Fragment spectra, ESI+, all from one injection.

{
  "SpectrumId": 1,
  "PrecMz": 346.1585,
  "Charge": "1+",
  "ions": [[107.064, 889, "C3H11N2S+"], [108.974, 962], [143.072, 998], [147.089, 1234], [148.114, 1016, "C7H18NS+"], [148.143, 944, "C6H18N3O+"], [158.085, 889], [159.066, 1724], [161.113, 1470], [164.086, 1053, "C5H14N3OS+"], [170.098, 1525], [171.079, 2812, "C12H11O+"], [172.088, 3757], [180.079, 1016], [181.086, 1615], [184.111, 1597, "C13H14N+"], [186.108, 998], [194.092, 925, "C9H12N3O2+"], [196.084, 925, "C12H10N3+"], [197.109, 1760], [198.114, 2686], [207.086, 1416], [208.101, 1578], [209.119, 7334], [210.104, 6641], [211.002, 925], [211.093, 1615], [221.115, 908], [223.126, 1379, "C12H19N2S+"], [224.119, 4319], [225.130, 1924, "C13H21OS+"], [236.132, 1578], [252.150, 6353], [253.155, 10000], [254.167, 1289], [346.155, 2976, "C18H24N3O2S+ (precursor)"]]
}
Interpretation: C18H23N3O2S, seen as [M+H]+; assigned to CCS(=O)(=O)Nc1cccc(C(=C2CCCCC2)c2c[nH]cn2)c1. Confidence 1.00. Eluted at 215 s.
Possible structures for C18H23N3O2S [M+H]+ (probability): CCS(=O)(=O)Nc1cccc(C(=C2CCCCC2)c2c[nH]cn2)c1, p=1.00; not listed, p=0.00

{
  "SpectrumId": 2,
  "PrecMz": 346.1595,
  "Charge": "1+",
  "ions": [[106.063, 710], [144.069, 2964], [145.076, 1442, "C9H9N2+"], [146.086, 739], [147.092, 966, "C9H11N2+"], [155.058, 695, "C10H7N2+"], [161.107, 1859, "C10H13N2+ (*C(=C1CCCCC1)c1c[nH]cn1)"], [170.073, 1179, "C7H12N3S+"], [171.079, 6948, "C12H11O+"], [172.087, 5869, "C10H10N3+"], [173.093, 1390], [182.094, 988], [183.091, 1149, "C12H11N2+"], [184.083, 937], [184.113, 1522], [185.093, 1010], [194.095, 1069], [196.088, 878], [198.110, 717], [208.110, 1390], [209.122, 3953], [210.101, 10000, "C13H12N3+"], [211.107, 2123], [222.103, 1245], [223.111, 937, "C16H15O+"], [224.119, 3132], [225.132, 1801, "C13H21OS+"], [235.123, 754, "C16H15N2+"], [237.138, 922, "C16H17N2+ (*c1cccc(C(=C2CCCCC2)c2c[nH]cn2)c1)"], [238.132, 842, "C15H16N3+"], [252.149, 6963, "C16H18N3+ (*Nc1cccc(C(=C2CCCCC2)c2c[nH]cn2)c1)"], [253.157, 4392], [254.163, 732, "C16H20N3+ (*Nc1cccc(C(=C2CCCCC2)c2c[nH]cn2)c1)"], [264.080, 3367, "C12H14N3O2S+"], [265.086, 1142], [346.155, 3367, "C18H24N3O2S+ (precursor)"]]
}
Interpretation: C18H23N3O2S, seen as [M+H]+; assigned to CCS(=O)(=O)Nc1cccc(C(=C2CCCCC2)c2c[nH]cn2)c1. Class: Benzene and substituted derivatives. Confidence 1.00. Eluted at 228 s.
Possible structures for C18H23N3O2S [M+H]+ (probability): CCS(=O)(=O)Nc1cccc(C(=C2CCCCC2)c2c[nH]cn2)c1, p=1.00; not listed, p=0.00

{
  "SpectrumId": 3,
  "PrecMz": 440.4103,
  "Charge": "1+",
  "ions": [[102.092, 1843, "C5H12NO+"], [103.097, 337], [123.119, 706], [283.263, 10000, "C18H35O2+"], [284.268, 2228], [300.289, 1003, "C18H38NO2+"], [301.289, 436], [340.063, 313], [340.321, 6572, "C21H42NO2+"], [341.324, 1594], [342.321, 357], [440.407, 936, "C27H54NO3+ (precursor)"]]
}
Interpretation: Ion C27H54NO3+, likely [M+H]+ of C27H53NO3; structure open. Class: Fatty Acyls. Confidence 0.95. Eluted at 358 s.
Possible structures for C27H53NO3 [M+H]+ (probability): CCCCCCCCCCCCCCCC(=O)OCCN1C(C)(C)CC(O)CC1(C)C (in silico), p=0.21; not listed, p=0.79

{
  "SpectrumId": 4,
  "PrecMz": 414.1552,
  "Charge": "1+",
  "ions": [[165.057, 637], [179.073, 2164], [180.061, 518], [205.073, 3896], [206.081, 1754, "C11H12NO3+"], [207.084, 756], [219.085, 567, "C9H15O6+"], [220.097, 10000, "C12H14NO3+"], [221.098, 1652], [234.066, 896], [252.082, 696, "C19H10N+"], [261.053, 642], [262.073, 497, "C13H12NO5+"], [263.070, 885, "C17H11O3+"], [265.050, 858, "C16H9O4+"], [267.064, 793, "C16H11O4+"], [277.078, 540], [279.065, 842, "C17H11O4+"], [280.075, 1625], [291.064, 826], [292.077, 540], [295.097, 1171, "C18H15O4+"], [307.062, 1268], [310.078, 648], [319.055, 594], [322.086, 1451], [323.090, 1899, "C19H15O5+"], [324.093, 1246], [334.083, 588], [338.076, 599], [350.080, 1004], [353.101, 3308, "C20H17O6+"], [354.106, 1117], [355.108, 588], [365.103, 674, "C21H17O6+"], [366.101, 507]]
}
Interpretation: Noscapine, COc1ccc2c(c1OC)C(=O)OC2C1c2c(cc3c(c2OC)OCO3)CCN1C or a close isomer (C22H23NO7, [M+H]+). Confidence 0.97. Eluted at 213 s.
Possible structures for C22H23NO7 [M+H]+ (probability): Noscapine, COc1ccc2c(c1OC)C(=O)OC2C1c2c(cc3c(c2OC)OCO3)CCN1C, p=0.13; not listed, p=0.87

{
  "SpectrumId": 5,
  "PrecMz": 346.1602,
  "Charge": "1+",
  "ions": [[98.896, 1666], [111.851, 1628], [128.103, 1705], [144.080, 1783, "C10H10N+"], [146.021, 1860], [147.094, 1666, "C6H15N2S+"], [150.099, 1783], [156.083, 3062, "C8H14NS+"], [157.089, 1666], [161.113, 1666], [172.088, 3218], [184.110, 2983, "C13H14N+"], [185.114, 3022], [185.852, 1666], [186.108, 1628], [194.023, 1821], [197.108, 1628], [198.117, 2054], [199.116, 1705, "C11H19OS+"], [206.817, 2209], [208.055, 2131], [208.102, 3528], [209.114, 3953], [210.104, 3333], [211.105, 3838], [224.118, 2791, "C14H14N3+"], [225.140, 3022], [226.148, 3257], [236.130, 5815], [237.134, 2830], [252.147, 10000, "C16H18N3+ (*Nc1cccc(C(=C2CCCCC2)c2c[nH]cn2)c1)"], [253.162, 6162], [254.155, 3721], [265.095, 1666], [319.147, 2054, "C17H23N2O2S+"], [346.156, 3682, "C18H24N3O2S+ (precursor)"]]
}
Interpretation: C18H23N3O2S, seen as [M+H]+; assigned to CCS(=O)(=O)Nc1cccc(C(=C2CCCCC2)c2c[nH]cn2)c1. Confidence 1.00. Eluted at 200 s.
Possible structures for C18H23N3O2S [M+H]+ (probability): CCS(=O)(=O)Nc1cccc(C(=C2CCCCC2)c2c[nH]cn2)c1, p=1.00; not listed, p=0.00

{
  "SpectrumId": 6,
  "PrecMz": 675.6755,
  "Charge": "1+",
  "ions": [[95.087, 1305], [100.076, 1305, "C5H10NO+"], [107.085, 807, "C8H11+"], [109.103, 2050, "C8H13+"], [111.079, 833, "C7H11O+"], [111.119, 1987], [114.093, 1230], [121.100, 1677, "C9H13+"], [122.105, 1118], [125.134, 770], [128.107, 1130, "C7H14NO+"], [135.115, 1851, "C10H15+"], [139.111, 981, "C9H15O+"], [149.134, 1516, "C11H17+"], [153.127, 1814, "C10H17O+"], [163.148, 956, "C12H19+"], [170.156, 1105], [177.161, 1888], [195.172, 1068, "C13H23O+"], [209.192, 770, "C14H25O+"], [212.202, 1019, "C13H26NO+"], [220.210, 1205], [251.234, 1180, "C17H31O+"], [254.246, 1044, "C16H32NO+"], [268.265, 1006, "C17H34NO+"], [279.267, 833, "C19H35O+"], [282.281, 782, "C18H36NO+"], [296.291, 1031, "C19H38NO+"], [303.302, 3962], [304.304, 770], [321.315, 3267, "C22H41O+"], [322.323, 944], [338.340, 10000, "C22H44NO+"], [339.342, 3440], [673.334, 1428], [673.411, 807]]
}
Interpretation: The ion is C44H87N2O2+. Class: Fatty Acyls. Confidence 0.99. Eluted at 494 s.

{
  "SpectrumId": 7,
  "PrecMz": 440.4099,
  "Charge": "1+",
  "ions": [[95.084, 891, "C7H11+"], [102.090, 1353, "C5H12NO+"], [103.096, 891], [109.100, 643, "C8H13+"], [123.116, 1436, "C9H15+"], [124.113, 743, "C8H14N+"], [128.110, 676], [163.925, 825], [173.133, 627, "C13H17+"], [187.135, 676], [209.026, 611], [259.057, 676], [261.250, 809], [272.138, 792], [282.281, 710, "C18H36NO+"], [282.819, 676], [283.263, 10000, "C18H35O2+"], [283.315, 726], [283.697, 825], [284.263, 2393], [285.265, 660], [293.168, 627], [300.289, 1453, "C18H38NO2+"], [301.296, 1205], [302.296, 908], [315.125, 710], [317.135, 611], [320.262, 974], [321.892, 710], [340.321, 9224, "C21H42NO2+"], [341.325, 4192], [366.329, 627], [367.332, 726], [384.349, 759, "C23H46NO3+"], [438.251, 660], [440.411, 1914, "C27H54NO3+ (precursor)"]]
}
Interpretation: Ion C27H54NO3+, likely [M+H]+ of C27H53NO3; structure open. Class: Fatty Acyls. Confidence 0.91. Eluted at 360 s.
Possible structures for C27H53NO3 [M+H]+ (probability): CCCCCCCCCCCCCCCC(=O)OCCN1C(C)(C)CC(O)CC1(C)C (in silico), p=0.21; not listed, p=0.79

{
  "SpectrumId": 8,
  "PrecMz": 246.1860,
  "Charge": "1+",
  "ions": [[146.094, 344], [159.099, 305], [160.077, 329], [173.118, 321], [174.092, 372], [174.131, 344], [200.105, 430], [201.114, 317], [205.117, 321], [214.120, 501], [215.130, 681], [216.137, 1538, "C14H18NO+"], [230.155, 10000, "C15H20NO+"], [231.161, 3975], [232.163, 704], [246.184, 5244, "C16H24NO+ (precursor)"]]
}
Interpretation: Ion C16H24NO+, likely [M+H]+ of C16H23NO; structure open. Confidence 0.91. Eluted at 389 s.
Possible structures for C16H23NO [M+H]+ (probability): 5,7-ditert-butyl-2-methyl-1,3-benzoxazole, Cc1nc2cc(C(C)(C)C)cc(C(C)(C)C)c2o1, p=0.33; 6,8-ditert-butyl-2H-pyrano[2,3-c]pyridine, CC(C)(C)c1cc2c(c(C(C)(C)C)n1)OCC=C2, p=0.04; not listed, p=0.63

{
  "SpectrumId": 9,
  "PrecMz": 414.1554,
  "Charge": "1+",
  "ions": [[179.068, 555, "C10H11O3+"], [205.074, 2812], [206.080, 1838, "C11H12NO3+"], [207.085, 469], [218.081, 464, "C12H12NO3+"], [220.097, 10000, "C12H14NO3+"], [221.099, 1241], [248.083, 416], [249.052, 516, "C16H9O3+"], [253.089, 375], [262.063, 484], [263.070, 387], [265.049, 625, "C16H9O4+"], [265.083, 401, "C17H13O3+"], [280.074, 1292], [281.082, 657, "C17H13O4+"], [292.073, 552], [293.079, 384], [295.094, 975, "C18H15O4+"], [297.065, 367], [305.082, 464, "C19H13O4+"], [307.064, 676], [308.066, 530], [309.071, 491], [310.081, 669], [319.062, 355], [322.086, 618], [323.090, 1917, "C19H15O5+"], [324.092, 652], [325.103, 924, "C19H17O5+"], [335.087, 365], [338.076, 401], [350.078, 742], [353.101, 3044, "C20H17O6+"], [354.104, 759], [365.100, 513, "C21H17O6+"]]
}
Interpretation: Noscapine, COc1ccc2c(c1OC)C(=O)OC2C1c2c(cc3c(c2OC)OCO3)CCN1C or a close isomer (C22H23NO7, [M+H]+). Confidence 0.98. Eluted at 214 s.
Possible structures for C22H23NO7 [M+H]+ (probability): Noscapine, COc1ccc2c(c1OC)C(=O)OC2C1c2c(cc3c(c2OC)OCO3)CCN1C, p=0.13; not listed, p=0.87

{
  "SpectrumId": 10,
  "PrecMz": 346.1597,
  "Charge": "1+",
  "ions": [[103.058, 1943, "C5H11S+"], [123.116, 1979, "C9H15+"], [130.065, 3003, "C9H8N+"], [131.089, 2191, "C7H15S+"], [135.849, 1696], [145.051, 2969], [147.096, 1802, "C6H15N2S+"], [149.099, 1696, "C7H17OS+"], [160.097, 2333], [161.106, 1696, "C10H13N2+ (*C(=C1CCCCC1)c1c[nH]cn1)"], [161.144, 1837], [166.067, 2473, "C9H12NS+"], [168.079, 1837], [170.098, 1873], [171.083, 1873, "C9H15OS+"], [178.006, 1943, "C7H4N3OS+"], [181.087, 1837], [182.098, 2014, "C10H16NS+"], [183.092, 5830, "C12H11N2+"], [197.107, 1908, "C13H13N2+"], [198.112, 1696], [207.096, 2615, "C11H15N2S+"], [208.102, 3040], [209.119, 4241], [210.102, 6572, "C13H12N3+"], [211.116, 2333, "C12H19OS+"], [212.114, 2297], [224.120, 6924], [225.131, 3145, "C13H21OS+"], [226.141, 3215], [237.138, 2438, "C16H17N2+ (*c1cccc(C(=C2CCCCC2)c2c[nH]cn2)c1)"], [251.852, 2050], [252.149, 6606, "C16H18N3+ (*Nc1cccc(C(=C2CCCCC2)c2c[nH]cn2)c1)"], [253.159, 10000], [254.160, 1979], [264.078, 3816, "C12H14N3O2S+"]]
}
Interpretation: C18H23N3O2S, seen as [M+H]+; assigned to CCS(=O)(=O)Nc1cccc(C(=C2CCCCC2)c2c[nH]cn2)c1. Confidence 0.92. Eluted at 213 s.
Possible structures for C18H23N3O2S [M+H]+ (probability): CCS(=O)(=O)Nc1cccc(C(=C2CCCCC2)c2c[nH]cn2)c1, p=0.92; not listed, p=0.08

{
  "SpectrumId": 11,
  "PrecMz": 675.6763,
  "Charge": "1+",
  "ions": [[95.085, 454, "C7H11+"], [97.101, 569, "C7H13+"], [107.085, 681, "C8H11+"], [109.102, 970, "C8H13+"], [111.081, 964, "C7H11O+"], [111.117, 1412, "C8H15+"], [114.091, 784, "C6H12NO+"], [121.102, 766, "C9H13+"], [123.117, 679, "C9H15+"], [125.096, 603, "C8H13O+"], [128.107, 654, "C7H14NO+"], [135.116, 1725, "C10H15+"], [137.134, 368], [139.111, 625, "C9H15O+"], [142.121, 674, "C8H16NO+"], [149.133, 1593, "C11H17+"], [153.128, 369], [156.138, 559, "C9H18NO+"], [163.149, 917, "C12H19+"], [170.155, 715, "C10H20NO+"], [177.163, 440, "C13H21+"], [181.157, 486, "C12H21O+"], [184.168, 449, "C11H22NO+"], [191.179, 695, "C14H23+"], [198.185, 622, "C12H24NO+"], [212.200, 398], [226.215, 410, "C14H28NO+"], [240.233, 540, "C15H30NO+"], [254.248, 605, "C16H32NO+"], [296.331, 391], [303.305, 2151, "C22H39+"], [304.307, 657], [321.315, 4092, "C22H41O+"], [322.318, 1388], [338.341, 10000, "C22H44NO+"], [339.344, 2966]]
}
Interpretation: The ion is C44H87N2O2+. Confidence 0.97. Eluted at 492 s.

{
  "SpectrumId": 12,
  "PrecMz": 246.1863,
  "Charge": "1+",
  "ions": [[174.125, 320], [189.115, 477], [214.125, 1000], [215.130, 1143], [216.137, 1313, "C14H18NO+"], [221.103, 694], [230.155, 10000, "C15H20NO+"], [231.160, 2976], [232.161, 408], [246.185, 5010, "C16H24NO+ (precursor)"]]
}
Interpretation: Ion C16H24NO+, likely [M+H]+ of C16H23NO; structure open. Confidence 0.92. Eluted at 388 s.
Possible structures for C16H23NO [M+H]+ (probability): 5,7-ditert-butyl-2-methyl-1,3-benzoxazole, Cc1nc2cc(C(C)(C)C)cc(C(C)(C)C)c2o1, p=0.33; 6,8-ditert-butyl-2H-pyrano[2,3-c]pyridine, CC(C)(C)c1cc2c(c(C(C)(C)C)n1)OCC=C2, p=0.04; not listed, p=0.63

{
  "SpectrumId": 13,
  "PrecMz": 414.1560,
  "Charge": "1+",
  "ions": [[179.070, 638, "C10H11O3+"], [205.073, 2607], [206.080, 1411, "C11H12NO3+"], [220.097, 10000, "C12H14NO3+"], [221.100, 1019], [264.077, 307], [265.049, 422, "C16H9O4+"], [279.066, 318], [280.073, 911], [281.078, 316], [291.065, 305], [295.061, 380], [295.096, 506, "C18H15O4+"], [306.053, 415], [307.061, 691], [308.066, 348], [309.077, 307], [310.083, 429, "C21H12NO2+"], [321.073, 340], [322.082, 469], [323.091, 1685, "C19H15O5+"], [324.097, 459], [325.106, 561, "C19H17O5+"], [350.077, 526], [353.101, 2913, "C20H17O6+"], [354.105, 533], [365.099, 500, "C21H17O6+"], [414.154, 351, "C22H24NO7+ (precursor)"]]
}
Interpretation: Noscapine, COc1ccc2c(c1OC)C(=O)OC2C1c2c(cc3c(c2OC)OCO3)CCN1C or a close isomer (C22H23NO7, [M+H]+). Confidence 0.99. Eluted at 216 s.
Possible structures for C22H23NO7 [M+H]+ (probability): Noscapine, COc1ccc2c(c1OC)C(=O)OC2C1c2c(cc3c(c2OC)OCO3)CCN1C, p=0.13; not listed, p=0.87

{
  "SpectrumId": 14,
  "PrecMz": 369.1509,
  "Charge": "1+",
  "ions": [[112.113, 10000, "C7H14N+"], [113.116, 565], [158.977, 5601, "C7H5Cl2+ (*Cc1ccc(Cl)c(Cl)c1)"], [160.974, 3357], [218.014, 6509, "C9H10Cl2NO+ (*N(C)C(=O)Cc1ccc(Cl)c(Cl)c1)"], [219.015, 542], [220.011, 3311], [221.012, 383], [298.076, 6064, "C15H18Cl2NO+ (*C1CCCCC1N(C)C(=O)Cc1ccc(Cl)c(Cl)c1)"], [299.080, 1219], [300.074, 4683], [301.072, 419]]
}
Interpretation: C19H26Cl2N2O, seen as [M+H]+; assigned to CN(C(=O)Cc1ccc(Cl)c(Cl)c1)C1CCCCC1N1CCCC1. Class: Benzene and substituted derivatives. Confidence 0.91. Eluted at 249 s.
Possible structures for C19H26Cl2N2O [M+H]+ (probability): CN(C(=O)Cc1ccc(Cl)c(Cl)c1)C1CCCCC1N1CCCC1, p=0.91; not listed, p=0.09

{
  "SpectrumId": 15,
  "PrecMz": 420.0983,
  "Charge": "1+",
  "ions": [[106.042, 2642], [107.047, 379], [120.044, 651, "C7H6NO+"], [125.003, 820], [126.010, 363], [136.040, 3169, "C7H6NO2+ (*Cc1ccc([N+](=O)[O-])cc1)"], [137.044, 375], [138.043, 309], [152.016, 5659, "C7H6NOS+"], [153.016, 729], [168.012, 354], [208.073, 1042], [209.082, 2271], [210.088, 791], [241.055, 1632], [242.063, 6499], [243.065, 1752], [244.054, 371], [254.066, 503], [257.046, 317], [271.053, 466, "C14H11N2O2S+"], [274.051, 1010], [288.056, 10000, "C12H10N5O2S+ (*n1cnc2c(SCc3ccc([N+](=O)[O-])cc3)ncnc21)"], [289.057, 2007], [290.051, 836]]
}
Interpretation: C17H17N5O6S, seen as [M+H]+; assigned to O=[N+]([O-])c1ccc(CSc2ncnc3c2ncn3C2OC(CO)C(O)C2O)cc1. Class: Purine nucleosides. Confidence 0.97. Eluted at 244 s.
Possible structures for C17H17N5O6S [M+H]+ (probability): O=[N+]([O-])c1ccc(CSc2ncnc3c2ncn3C2OC(CO)C(O)C2O)cc1, p=0.97; not listed, p=0.03

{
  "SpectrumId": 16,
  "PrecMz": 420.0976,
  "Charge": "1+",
  "ions": [[97.030, 499], [103.003, 376], [106.041, 965], [108.082, 417, "C7H10N+"], [120.041, 580], [121.011, 401], [125.004, 384], [132.990, 392], [135.858, 417], [136.041, 2993], [143.033, 474, "C6H7O4+"], [149.021, 679], [152.015, 5796], [153.021, 695], [164.010, 392], [168.013, 597], [196.072, 679, "C8H10N3O3+"], [208.074, 867], [209.080, 1733], [210.086, 973, "C9H12N3O3+"], [214.920, 392], [227.045, 630], [241.055, 1488], [241.262, 433], [241.775, 458], [242.062, 5405, "C14H12NOS+"], [243.064, 1260], [244.054, 948], [255.071, 523], [271.049, 499, "C9H11N4O4S+"], [288.056, 10000, "C12H10N5O2S+ (*n1cnc2c(SCc3ccc([N+](=O)[O-])cc3)ncnc21)"], [289.057, 2118], [289.113, 654, "C14H17N4OS+"], [291.040, 507], [297.120, 401], [307.379, 433]]
}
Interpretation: C17H17N5O6S, seen as [M+H]+; assigned to O=[N+]([O-])c1ccc(CSc2ncnc3c2ncn3C2OC(CO)C(O)C2O)cc1. Class: Purine nucleosides. Confidence 0.97. Eluted at 241 s.
Possible structures for C17H17N5O6S [M+H]+ (probability): O=[N+]([O-])c1ccc(CSc2ncnc3c2ncn3C2OC(CO)C(O)C2O)cc1, p=0.97; not listed, p=0.03

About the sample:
Instrument: maXis
Extract: methanol
Dose: 10 µM
Run type: standard
Study: NIH Pharmacologically Active Library
MassIVE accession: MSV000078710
